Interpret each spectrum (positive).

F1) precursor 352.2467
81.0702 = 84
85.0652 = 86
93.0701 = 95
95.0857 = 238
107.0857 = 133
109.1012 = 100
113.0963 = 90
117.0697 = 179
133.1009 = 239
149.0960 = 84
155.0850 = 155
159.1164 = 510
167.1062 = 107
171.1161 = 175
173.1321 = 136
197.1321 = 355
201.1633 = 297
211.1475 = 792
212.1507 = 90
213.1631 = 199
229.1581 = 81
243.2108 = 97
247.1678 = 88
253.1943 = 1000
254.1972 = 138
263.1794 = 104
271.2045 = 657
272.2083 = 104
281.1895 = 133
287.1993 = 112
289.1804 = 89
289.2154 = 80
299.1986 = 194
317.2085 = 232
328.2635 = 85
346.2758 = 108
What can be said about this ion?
C20H34NO4+; most likely C20H30O4 as [M+NH4]+. No structure assigned. (p = 0.96). Eluted at 8.9 min.
Annotated peaks: 81.0702 = C6H9+; 85.0652 = C5H9O+; 93.0701 = C7H9+; 95.0857 = C7H11+; 107.0857 = C8H11+; 109.1012 = C8H13+; 113.0963 = C7H13O+; 117.0697 = C9H9+; 133.1009 = C10H13+; 149.0960 = C10H13O+; 155.0850 = C12H11+ loss of C8H23NO4; 159.1164 = C12H15+ loss of C8H19NO4; 167.1062 = C10H15O2+ loss of C10H19NO2; 171.1161 = C13H15+ loss of C7H19NO4; 173.1321 = C13H17+ loss of C7H17NO4; 201.1633 = C15H21+ loss of C5H13NO4; 243.2108 = C18H27+ loss of C2H7NO4; 247.1678 = C16H23O2+ loss of C4H11NO2; 253.1943 = C19H25+ loss of CH9NO4; 263.1794 = C20H23+ loss of H11NO4; 271.2045 = C19H27O+ loss of CH7NO3; 281.1895 = C20H25O+ loss of H9NO3; 287.1993 = C19H27O2+ loss of CH7NO2; 289.1804 = C18H25O3+ loss of C2H9NO; 289.2154 = C19H29O2+ loss of CH5NO2; 299.1986 = C20H27O2+ loss of 2 H2O + NH3

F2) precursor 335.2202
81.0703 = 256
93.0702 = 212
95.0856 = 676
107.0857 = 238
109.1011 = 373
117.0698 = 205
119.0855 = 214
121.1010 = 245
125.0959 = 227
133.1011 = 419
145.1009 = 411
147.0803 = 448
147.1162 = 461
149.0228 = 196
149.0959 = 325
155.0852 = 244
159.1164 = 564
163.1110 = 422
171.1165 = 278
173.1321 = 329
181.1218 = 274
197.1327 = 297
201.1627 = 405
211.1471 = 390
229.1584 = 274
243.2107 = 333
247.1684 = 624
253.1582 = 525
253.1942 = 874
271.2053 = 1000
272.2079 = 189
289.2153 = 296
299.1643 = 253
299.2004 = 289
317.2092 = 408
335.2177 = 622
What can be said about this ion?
No annotation. Eluted at 8.9 min.

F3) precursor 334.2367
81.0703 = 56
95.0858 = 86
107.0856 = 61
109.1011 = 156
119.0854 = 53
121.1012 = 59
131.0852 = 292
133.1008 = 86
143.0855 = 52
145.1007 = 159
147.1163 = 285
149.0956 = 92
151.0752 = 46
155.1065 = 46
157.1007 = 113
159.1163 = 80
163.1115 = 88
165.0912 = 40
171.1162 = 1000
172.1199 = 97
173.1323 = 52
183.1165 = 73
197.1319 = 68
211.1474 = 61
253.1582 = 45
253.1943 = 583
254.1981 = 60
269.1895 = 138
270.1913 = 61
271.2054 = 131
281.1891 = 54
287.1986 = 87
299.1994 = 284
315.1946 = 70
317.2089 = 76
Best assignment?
Composition C20H32NO3+; not identified further. (p = 1.00). Eluted at 9.0 min.
Annotated peaks: 81.0703 = C6H9+; 95.0858 = C7H11+; 107.0856 = C8H11+; 109.1011 = C8H13+; 119.0854 = C9H11+; 121.1012 = C9H13+; 131.0852 = C10H11+; 133.1008 = C10H13+; 143.0855 = C11H11+ loss of C9H21NO3; 145.1007 = C11H13+ loss of C9H19NO3; 147.1163 = C11H15+ loss of C9H17NO3; 149.0956 = C10H13O+ loss of C10H19NO2; 151.0752 = C9H11O2+ loss of C11H21NO; 155.1065 = C9H15O2+ loss of C11H17NO; 157.1007 = C12H13+ loss of C8H19NO3; 159.1163 = C12H15+ loss of C8H17NO3; 163.1115 = C11H15O+ loss of C9H17NO2; 165.0912 = C10H13O2+ loss of C10H19NO; 171.1162 = C13H15+ loss of C7H17NO3; 173.1323 = C13H17+ loss of C7H15NO3; 183.1165 = C14H15+ loss of C6H17NO3; 253.1582 = C18H21O+ loss of C2H11NO2; 253.1943 = C19H25+ loss of CH7NO3; 269.1895 = C19H25O+ loss of CH7NO2; 271.2054 = C19H27O+ loss of CH5NO2; 281.1891 = C20H25O+ loss of 2 H2O + NH3; 287.1986 = C19H27O2+ loss of CH5NO; 299.1994 = C20H27O2+ loss of H2O + NH3; 317.2089 = C20H29O3+ loss of NH3

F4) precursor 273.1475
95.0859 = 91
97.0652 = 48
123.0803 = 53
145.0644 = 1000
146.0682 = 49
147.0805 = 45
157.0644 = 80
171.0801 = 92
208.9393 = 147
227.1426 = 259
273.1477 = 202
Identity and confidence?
Composition C17H21O3+; not identified further. (p = 1.00). Eluted at 9.0 min.
Annotated peaks: 95.0859 = C7H11+ loss of C10H10O3; 97.0652 = C6H9O+ loss of C11H12O2; 123.0803 = C8H11O+ loss of C9H10O2; 145.0644 = C10H9O+ loss of C7H12O2; 147.0805 = C10H11O+ loss of C7H10O2; 157.0644 = C11H9O+ loss of C6H12O2; 171.0801 = C12H11O+ loss of C5H10O2; 227.1426 = C16H19O+ loss of CH2O2; 273.1477 = C17H21O3+ precursor

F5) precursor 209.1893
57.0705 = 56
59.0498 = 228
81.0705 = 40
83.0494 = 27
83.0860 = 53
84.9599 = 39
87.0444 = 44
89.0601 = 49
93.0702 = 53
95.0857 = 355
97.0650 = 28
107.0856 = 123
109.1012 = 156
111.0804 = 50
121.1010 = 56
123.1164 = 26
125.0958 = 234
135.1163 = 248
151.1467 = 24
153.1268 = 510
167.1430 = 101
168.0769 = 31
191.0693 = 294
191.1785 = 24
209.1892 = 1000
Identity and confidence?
Composition C14H25O+; not identified further. (p = 1.00). Eluted at 9.0 min.
Annotated peaks: 57.0705 = C4H9+ loss of C10H16O; 59.0498 = C3H7O+ loss of C11H18; 81.0705 = C6H9+ loss of C8H16O; 83.0494 = C5H7O+ loss of C9H18; 83.0860 = C6H11+ loss of C8H14O; 93.0702 = C7H9+ loss of C7H16O; 95.0857 = C7H11+ loss of C7H14O; 97.0650 = C6H9O+ loss of C8H16; 107.0856 = C8H11+ loss of C6H14O; 109.1012 = C8H13+ loss of C6H12O; 111.0804 = C7H11O+ loss of C7H14; 121.1010 = C9H13+ loss of C5H12O; 123.1164 = C9H15+ loss of C5H10O; 125.0958 = C8H13O+ loss of C6H12; 135.1163 = C10H15+ loss of C4H10O; 153.1268 = C10H17O+ loss of C4H8; 167.1430 = C11H19O+ loss of C3H6; 191.1785 = C14H23+ loss of H2O; 209.1892 = C14H25O+ precursor

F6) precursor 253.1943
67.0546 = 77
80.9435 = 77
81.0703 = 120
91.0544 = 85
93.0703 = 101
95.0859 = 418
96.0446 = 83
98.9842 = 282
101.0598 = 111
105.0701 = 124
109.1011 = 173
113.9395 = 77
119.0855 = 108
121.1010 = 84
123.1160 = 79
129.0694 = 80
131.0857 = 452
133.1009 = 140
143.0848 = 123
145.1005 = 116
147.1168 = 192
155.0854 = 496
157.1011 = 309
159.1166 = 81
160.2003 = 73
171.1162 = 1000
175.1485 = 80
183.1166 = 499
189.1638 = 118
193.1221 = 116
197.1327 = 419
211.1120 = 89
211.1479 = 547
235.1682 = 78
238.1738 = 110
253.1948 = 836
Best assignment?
Composition C19H25+; not identified further. (p = 1.00). Eluted at 9.0 min.
Annotated peaks: 67.0546 = C5H7+ loss of C14H18; 81.0703 = C6H9+ loss of C13H16; 91.0544 = C7H7+ loss of C12H18; 93.0703 = C7H9+ loss of C12H16; 95.0859 = C7H11+ loss of C12H14; 105.0701 = C8H9+ loss of C11H16; 109.1011 = C8H13+ loss of C11H12; 119.0855 = C9H11+ loss of C10H14; 121.1010 = C9H13+ loss of C10H12; 123.1160 = C9H15+ loss of C10H10; 129.0694 = C10H9+ loss of C9H16; 131.0857 = C10H11+ loss of C9H14; 133.1009 = C10H13+ loss of C9H12; 143.0848 = C11H11+ loss of C8H14; 145.1005 = C11H13+ loss of C8H12; 147.1168 = C11H15+ loss of C8H10; 155.0854 = C12H11+ loss of C7H14; 157.1011 = C12H13+ loss of C7H12; 159.1166 = C12H15+ loss of C7H10; 171.1162 = C13H15+ loss of C6H10; 175.1485 = C13H19+ loss of C6H6; 183.1166 = C14H15+ loss of C5H10; 189.1638 = C14H21+ loss of C5H4; 197.1327 = C15H17+ loss of C4H8; 211.1479 = C16H19+ loss of C3H6; 253.1948 = C19H25+ precursor

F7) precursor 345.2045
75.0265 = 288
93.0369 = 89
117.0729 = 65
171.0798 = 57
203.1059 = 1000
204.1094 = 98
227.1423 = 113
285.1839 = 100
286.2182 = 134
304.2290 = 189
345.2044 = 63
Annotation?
C21H29O4+; most likely C21H28O4 as [M+H]+. No structure assigned. Class: Prenol lipids. (p = 0.94). Eluted at 9.0 min.
Chance of each structure for C21H28O4 [M+H]+: Methyl 15-hydroxy-7-oxodehydroabietate, COC(=O)C1(C)CCCC2(C)c3ccc(C(C)(C)O)cc3C(=O)CC12 0.44; COC(=O)C1(C)CCCC2(C)c3cc(OC)c(C(C)=O)cc3CCC12 0.10; COC(=O)C1(C)CCCC2(C)c3cc(O)c(C(C)C)cc3C(=O)CC12 0.05; none of these 0.41
Annotated peaks: 171.0798 = C12H11O+ loss of C9H18O3; 203.1059 = C13H15O2+ loss of C8H14O2; 227.1423 = C16H19O+ loss of C5H10O3; 285.1839 = C19H25O2+ loss of C2H4O2; 345.2044 = C21H29O4+ precursor

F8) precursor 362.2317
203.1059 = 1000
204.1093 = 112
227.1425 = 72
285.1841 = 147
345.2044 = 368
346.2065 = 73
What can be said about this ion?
C21H32NO4+; most likely C21H28O4 as [M+NH4]+. No structure assigned. (p = 0.99). Eluted at 9.0 min.
Chance of each structure for C21H28O4 [M+NH4]+: COC(=O)C1(C)CCCC2(C)c3cc(OC)c(C(C)=O)cc3CCC12 0.19; Methyl 15-hydroxy-7-oxodehydroabietate, COC(=O)C1(C)CCCC2(C)c3ccc(C(C)(C)O)cc3C(=O)CC12 0.13; COC(=O)C1(C)CCCC2(C)c3cc(O)c(C(C)C)cc3C(=O)CC12 0.05; none of these 0.63
Annotated peaks: 203.1059 = C13H15O2+ loss of C8H17NO2; 227.1425 = C16H19O+ loss of C5H13NO3; 285.1841 = C19H25O2+ loss of C2H7NO2; 345.2044 = C21H29O4+ loss of NH3

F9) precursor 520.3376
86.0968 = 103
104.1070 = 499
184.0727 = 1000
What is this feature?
LPC 18:2, C26H50NO7P, [M+H]+; lysophosphatidylcholine by its class-specific fragments. Eluted at 9.1 min.
Annotated peaks: 86.0968 = C5H12N+; 104.1070 = C5H14NO+; 184.0727 = C5H15NO4P+

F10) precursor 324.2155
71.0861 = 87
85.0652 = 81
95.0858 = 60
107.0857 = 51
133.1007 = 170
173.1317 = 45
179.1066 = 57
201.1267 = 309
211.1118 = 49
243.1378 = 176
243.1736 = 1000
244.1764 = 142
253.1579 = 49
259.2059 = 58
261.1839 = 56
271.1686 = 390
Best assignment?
C18H30NO4+; most likely C18H26O4 as [M+NH4]+. No structure assigned. (p = 0.97). Eluted at 9.1 min.
Annotated peaks: 71.0861 = C5H11+; 85.0652 = C5H9O+; 95.0858 = C7H11+; 107.0857 = C8H11+; 133.1007 = C10H13+ loss of C8H17NO4; 173.1317 = C13H17+ loss of C5H13NO4; 179.1066 = C11H15O2+ loss of C7H15NO2; 211.1118 = C15H15O+ loss of C3H15NO3; 243.1378 = C16H19O2+ loss of C2H11NO2; 243.1736 = C17H23O+ loss of CH7NO3; 253.1579 = C18H21O+ loss of H9NO3; 261.1839 = C17H25O2+ loss of CH5NO2; 271.1686 = C18H23O2+ loss of 2 H2O + NH3

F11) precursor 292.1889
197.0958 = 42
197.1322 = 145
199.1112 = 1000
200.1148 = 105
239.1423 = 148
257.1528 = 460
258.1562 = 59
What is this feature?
C17H26NO3+; most likely C17H22O3 as [M+NH4]+. No structure assigned. (p = 0.98). Eluted at 9.1 min.
Annotated peaks: 197.0958 = C14H13O+ loss of C3H13NO2; 197.1322 = C15H17+ loss of C2H9NO3; 199.1112 = C14H15O+ loss of C3H11NO2; 239.1423 = C17H19O+ loss of 2 H2O + NH3; 257.1528 = C17H21O2+ loss of H2O + NH3

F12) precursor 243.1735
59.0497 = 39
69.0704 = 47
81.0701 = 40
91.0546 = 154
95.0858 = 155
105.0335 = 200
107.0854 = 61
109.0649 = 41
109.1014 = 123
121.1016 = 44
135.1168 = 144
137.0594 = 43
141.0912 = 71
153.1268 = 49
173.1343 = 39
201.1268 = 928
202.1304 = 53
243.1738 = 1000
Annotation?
Composition C17H23O+; not identified further. (p = 0.90). Eluted at 9.1 min.
Annotated peaks: 59.0497 = C3H7O+ loss of C14H16; 69.0704 = C5H9+ loss of C12H14O; 81.0701 = C6H9+ loss of C11H14O; 91.0546 = C7H7+ loss of C10H16O; 95.0858 = C7H11+ loss of C10H12O; 105.0335 = C7H5O+ loss of C10H18; 107.0854 = C8H11+ loss of C9H12O; 109.0649 = C7H9O+ loss of C10H14; 109.1014 = C8H13+ loss of C9H10O; 121.1016 = C9H13+ loss of C8H10O; 135.1168 = C10H15+ loss of C7H8O; 153.1268 = C10H17O+ loss of C7H6; 201.1268 = C14H17O+ loss of C3H6; 243.1738 = C17H23O+ precursor

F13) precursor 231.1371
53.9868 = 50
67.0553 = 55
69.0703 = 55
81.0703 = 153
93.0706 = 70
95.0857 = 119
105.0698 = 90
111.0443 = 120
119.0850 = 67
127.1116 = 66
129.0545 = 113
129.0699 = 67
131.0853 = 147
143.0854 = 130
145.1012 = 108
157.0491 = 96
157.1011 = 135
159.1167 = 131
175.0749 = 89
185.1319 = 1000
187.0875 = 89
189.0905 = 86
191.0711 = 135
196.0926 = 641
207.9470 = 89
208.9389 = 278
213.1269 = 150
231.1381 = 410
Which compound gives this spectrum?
Composition C15H19O2+; not identified further. Class: Prenol lipids. (p = 1.00). Eluted at 9.1 min.
Annotated peaks: 69.0703 = C5H9+ loss of C10H10O2; 81.0703 = C6H9+ loss of C9H10O2; 93.0706 = C7H9+ loss of C8H10O2; 95.0857 = C7H11+ loss of C8H8O2; 105.0698 = C8H9+ loss of C7H10O2; 111.0443 = C6H7O2+ loss of C9H12; 119.0850 = C9H11+ loss of C6H8O2; 127.1116 = C8H15O+ loss of C7H4O; 129.0699 = C10H9+ loss of C5H10O2; 131.0853 = C10H11+ loss of C5H8O2; 143.0854 = C11H11+ loss of C4H8O2; 145.1012 = C11H13+ loss of C4H6O2; 157.1011 = C12H13+ loss of C3H6O2; 159.1167 = C12H15+ loss of C3H4O2; 175.0749 = C11H11O2+ loss of C4H8; 185.1319 = C14H17+ loss of CH2O2; 189.0905 = C12H13O2+ loss of C3H6; 213.1269 = C15H17O+ loss of H2O; 231.1381 = C15H19O2+ precursor

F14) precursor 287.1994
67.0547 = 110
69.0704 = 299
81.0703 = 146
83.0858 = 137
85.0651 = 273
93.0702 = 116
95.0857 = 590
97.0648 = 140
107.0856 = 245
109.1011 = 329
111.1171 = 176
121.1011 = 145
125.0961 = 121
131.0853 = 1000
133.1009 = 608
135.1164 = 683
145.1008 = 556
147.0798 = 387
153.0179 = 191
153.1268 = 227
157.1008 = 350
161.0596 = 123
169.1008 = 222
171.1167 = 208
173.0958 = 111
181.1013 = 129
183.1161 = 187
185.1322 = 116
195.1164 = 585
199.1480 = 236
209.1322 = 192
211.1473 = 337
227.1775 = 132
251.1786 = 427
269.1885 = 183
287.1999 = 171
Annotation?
Composition C19H27O2+; not identified further. (p = 0.99). Eluted at 9.1 min.
Annotated peaks: 67.0547 = C5H7+; 69.0704 = C5H9+; 81.0703 = C6H9+; 83.0858 = C6H11+; 85.0651 = C5H9O+; 93.0702 = C7H9+ loss of C12H18O2; 95.0857 = C7H11+ loss of C12H16O2; 97.0648 = C6H9O+ loss of C13H18O; 107.0856 = C8H11+ loss of C11H16O2; 109.1011 = C8H13+ loss of C11H14O2; 111.1171 = C8H15+ loss of C11H12O2; 121.1011 = C9H13+ loss of C10H14O2; 125.0961 = C8H13O+ loss of C11H14O; 131.0853 = C10H11+ loss of C9H16O2; 133.1009 = C10H13+ loss of C9H14O2; 135.1164 = C10H15+ loss of C9H12O2; 145.1008 = C11H13+ loss of C8H14O2; 147.0798 = C10H11O+ loss of C9H16O; 153.1268 = C10H17O+ loss of C9H10O; 157.1008 = C12H13+ loss of C7H14O2; 161.0596 = C10H9O2+ loss of C9H18; 169.1008 = C13H13+ loss of C6H14O2; 171.1167 = C13H15+ loss of C6H12O2; 173.0958 = C12H13O+ loss of C7H14O; 183.1161 = C14H15+ loss of C5H12O2; 185.1322 = C14H17+ loss of C5H10O2; 199.1480 = C15H19+ loss of C4H8O2; 209.1322 = C16H17+ loss of C3H10O2; 211.1473 = C16H19+ loss of C3H8O2; 251.1786 = C19H23+ loss of 2 H2O; 269.1885 = C19H25O+ loss of H2O; 287.1999 = C19H27O2+ precursor

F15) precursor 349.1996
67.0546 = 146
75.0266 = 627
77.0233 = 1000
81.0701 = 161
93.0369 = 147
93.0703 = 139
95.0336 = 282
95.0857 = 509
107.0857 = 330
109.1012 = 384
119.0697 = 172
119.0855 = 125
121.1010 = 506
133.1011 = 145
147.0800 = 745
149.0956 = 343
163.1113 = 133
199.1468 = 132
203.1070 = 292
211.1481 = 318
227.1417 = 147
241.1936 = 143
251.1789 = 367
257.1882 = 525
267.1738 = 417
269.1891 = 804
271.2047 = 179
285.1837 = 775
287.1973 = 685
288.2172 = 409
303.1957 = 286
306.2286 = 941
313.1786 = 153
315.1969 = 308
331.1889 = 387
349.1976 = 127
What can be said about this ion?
C20H29O5+; most likely C20H28O5 as [M+H]+. No structure assigned. (p = 0.92). Eluted at 9.1 min.
Annotated peaks: 67.0546 = C5H7+; 77.0233 = C2H5O3+; 81.0701 = C6H9+; 93.0703 = C7H9+; 95.0336 = C2H7O4+; 95.0857 = C7H11+; 107.0857 = C8H11+; 109.1012 = C8H13+; 119.0697 = C5H11O3+; 119.0855 = C9H11+; 121.1010 = C9H13+; 133.1011 = C10H13+; 147.0800 = C10H11O+; 149.0956 = C10H13O+; 163.1113 = C11H15O+ loss of C9H14O4; 199.1468 = C15H19+ loss of C5H10O5; 203.1070 = C13H15O2+ loss of C7H14O3; 211.1481 = C16H19+ loss of C4H10O5; 227.1417 = C16H19O+ loss of C4H10O4; 241.1936 = C18H25+ loss of C2H4O5; 251.1789 = C19H23+ loss of CH6O5; 257.1882 = C18H25O+ loss of C2H4O4; 267.1738 = C19H23O+ loss of CH6O4; 269.1891 = C19H25O+ loss of CH4O4; 271.2047 = C19H27O+ loss of CH2O4; 285.1837 = C19H25O2+ loss of CH2O2 + H2O; 303.1957 = C19H27O3+ loss of CH2O2; 313.1786 = C20H25O3+ loss of 2 H2O; 331.1889 = C20H27O4+ loss of H2O; 349.1976 = C20H29O5+ precursor

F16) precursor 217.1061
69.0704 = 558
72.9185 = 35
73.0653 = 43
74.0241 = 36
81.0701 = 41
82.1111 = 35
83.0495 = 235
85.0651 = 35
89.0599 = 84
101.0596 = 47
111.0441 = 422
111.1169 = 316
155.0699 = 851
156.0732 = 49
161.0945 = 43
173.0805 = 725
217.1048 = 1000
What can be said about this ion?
Unknown. Eluted at 9.1 min.

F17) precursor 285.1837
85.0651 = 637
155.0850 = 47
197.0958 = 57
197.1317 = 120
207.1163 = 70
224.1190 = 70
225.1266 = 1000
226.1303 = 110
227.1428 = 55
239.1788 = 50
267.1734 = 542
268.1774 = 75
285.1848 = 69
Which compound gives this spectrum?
Composition C19H25O2+; not identified further. (p = 1.00). Eluted at 9.1 min.
Annotated peaks: 85.0651 = C5H9O+; 155.0850 = C12H11+ loss of C7H14O2; 197.0958 = C14H13O+ loss of C5H12O; 197.1317 = C15H17+ loss of C4H8O2; 207.1163 = C16H15+ loss of C3H10O2; 225.1266 = C16H17O+ loss of C3H8O; 227.1428 = C16H19O+ loss of C3H6O; 239.1788 = C18H23+ loss of CH2O2; 267.1734 = C19H23O+ loss of H2O; 285.1848 = C19H25O2+ precursor

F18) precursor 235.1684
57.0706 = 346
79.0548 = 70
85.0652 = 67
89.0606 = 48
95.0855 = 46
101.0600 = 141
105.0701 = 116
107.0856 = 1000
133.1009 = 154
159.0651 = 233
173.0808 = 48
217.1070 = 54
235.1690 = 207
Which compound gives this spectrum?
Composition C15H23O2+; not identified further. (p = 1.00). Eluted at 9.2 min.
Chance of each structure for C15H22O2 [M+H]+: Deca-4,6-diyn-1-yl 3-methylbutanoate, CCCC#CC#CCCCOC(=O)CC(C)C 0.08; 8-tricyclo[5.2.1.02,6]dec-2(6)-enyl 2-methylbutanoate, CCC(C)C(=O)OC1CC2CC1C1=C2CCC1 0.07; none of these 0.85
Annotated peaks: 57.0706 = C4H9+ loss of C11H14O2; 79.0548 = C6H7+ loss of C9H16O2; 85.0652 = C5H9O+ loss of C10H14O; 95.0855 = C7H11+ loss of C8H12O2; 101.0600 = C5H9O2+ loss of C10H14; 105.0701 = C8H9+ loss of C7H14O2; 107.0856 = C8H11+ loss of C7H12O2; 133.1009 = C10H13+ loss of C5H10O2; 235.1690 = C15H23O2+ precursor

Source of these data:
The study covers: Bacteria, Fungi
Mass spectrometer: Q Exactive Plus
Preparation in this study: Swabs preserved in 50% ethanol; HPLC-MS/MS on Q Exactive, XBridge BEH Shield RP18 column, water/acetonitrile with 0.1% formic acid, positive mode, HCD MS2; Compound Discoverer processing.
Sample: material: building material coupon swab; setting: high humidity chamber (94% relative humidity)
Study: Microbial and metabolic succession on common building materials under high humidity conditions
Tags: metabolomics, built environment
Accession: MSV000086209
